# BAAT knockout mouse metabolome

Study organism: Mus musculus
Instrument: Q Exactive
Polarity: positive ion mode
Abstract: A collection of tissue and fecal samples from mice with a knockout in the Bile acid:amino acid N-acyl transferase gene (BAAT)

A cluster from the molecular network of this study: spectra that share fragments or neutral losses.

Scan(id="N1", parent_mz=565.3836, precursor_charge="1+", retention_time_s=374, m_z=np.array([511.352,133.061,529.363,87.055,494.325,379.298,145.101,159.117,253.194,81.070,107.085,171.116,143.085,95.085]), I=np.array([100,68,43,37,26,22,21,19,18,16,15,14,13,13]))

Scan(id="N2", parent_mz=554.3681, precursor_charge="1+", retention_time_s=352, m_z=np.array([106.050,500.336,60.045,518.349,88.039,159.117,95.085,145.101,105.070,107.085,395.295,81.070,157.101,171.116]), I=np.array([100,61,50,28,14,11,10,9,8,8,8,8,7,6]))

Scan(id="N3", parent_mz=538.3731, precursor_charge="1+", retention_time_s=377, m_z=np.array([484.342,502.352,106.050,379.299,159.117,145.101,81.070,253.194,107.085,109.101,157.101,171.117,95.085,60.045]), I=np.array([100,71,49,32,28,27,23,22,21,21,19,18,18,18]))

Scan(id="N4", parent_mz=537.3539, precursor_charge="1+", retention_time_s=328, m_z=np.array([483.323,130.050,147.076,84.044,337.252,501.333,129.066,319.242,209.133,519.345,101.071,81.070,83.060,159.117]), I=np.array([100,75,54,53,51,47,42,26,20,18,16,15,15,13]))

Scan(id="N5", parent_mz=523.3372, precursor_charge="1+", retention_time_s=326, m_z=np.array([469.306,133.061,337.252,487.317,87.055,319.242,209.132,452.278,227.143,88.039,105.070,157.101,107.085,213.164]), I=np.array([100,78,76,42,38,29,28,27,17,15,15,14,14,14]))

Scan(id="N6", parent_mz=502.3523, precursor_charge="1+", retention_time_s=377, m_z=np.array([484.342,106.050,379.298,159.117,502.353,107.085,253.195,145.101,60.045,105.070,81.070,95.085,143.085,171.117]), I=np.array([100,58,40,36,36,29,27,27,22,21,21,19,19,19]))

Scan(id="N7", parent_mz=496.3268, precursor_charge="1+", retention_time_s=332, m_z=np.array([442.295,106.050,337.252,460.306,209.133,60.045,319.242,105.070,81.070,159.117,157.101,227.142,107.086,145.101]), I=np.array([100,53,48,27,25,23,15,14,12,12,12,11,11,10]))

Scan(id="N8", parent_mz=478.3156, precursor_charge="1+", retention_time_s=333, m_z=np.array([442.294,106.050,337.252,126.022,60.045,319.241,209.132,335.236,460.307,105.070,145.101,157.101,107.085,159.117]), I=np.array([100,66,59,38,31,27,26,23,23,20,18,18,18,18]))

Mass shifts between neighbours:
N7 to N5: +27.010, +CHN
N8 to N7: +18.011, +H2O
N7 to N2: +58.041, +C3H6O
N7 to N4: +41.027, +C2H3N
N3 to N2: +15.995, +O
N6 to N3: +36.021, +H4O2
N3 to N1: +27.010, +CHN

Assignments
N7: [M+H]+ of C27H45NO7. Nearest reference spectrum Ser-CA, CC(CCC(=O)NC(CO)C(=O)O)C1CCC2C3C(O)CC4CC(O)CCC4(C)C3CC(O)C12C; the fit is partial, so an isomer is as likely.
N5: [M+H]+ of C28H46N2O7. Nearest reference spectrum Asn-CA, CC(CCC(=O)NC(CC(N)=O)C(=O)O)C1CCC2C3C(O)CC4CC(O)CCC4(C)C3CC(O)C12C; the fit is partial, so an isomer is as likely.
N8: The ion is C27H44NO6+. Likely class: Steroids and steroid derivatives.
N2: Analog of Ser-aMCA (CC(CCC(=O)NC(CO)C(=O)O)C1CCC2C3C(O)C(O)C4CC(O)CCC4(C)C3CCC12C); mass difference +58.0419, +C3H6O. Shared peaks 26, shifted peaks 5. Formula C30H51NO8, [M+H]+. The link is tentative.
N4: Likely formula C29H48N2O7 ([M+H]+, ion C29H49N2O7+). Likely class: Steroids and steroid derivatives.
N3: Likely formula C30H51NO7 ([M+H]+, ion C30H52NO7+). Likely class: Steroids and steroid derivatives.
N6: The ion is C30H48NO5+. Likely class: Steroids and steroid derivatives. Possibly an in-source product of N3.
N1: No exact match. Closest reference: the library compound, CC(CCCNC(CC(N)=O)C(=O)O)C1CCC2C3C(O)CC4CC(O)CCC4(C)C3CC(O)C12C ([M+H]+ 509.3585), shifted by +56.0262 (+C3H4O). 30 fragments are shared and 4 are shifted. Ion C31H53N2O7+, neutral C31H52N2O7. The formula is firmer than the structure.
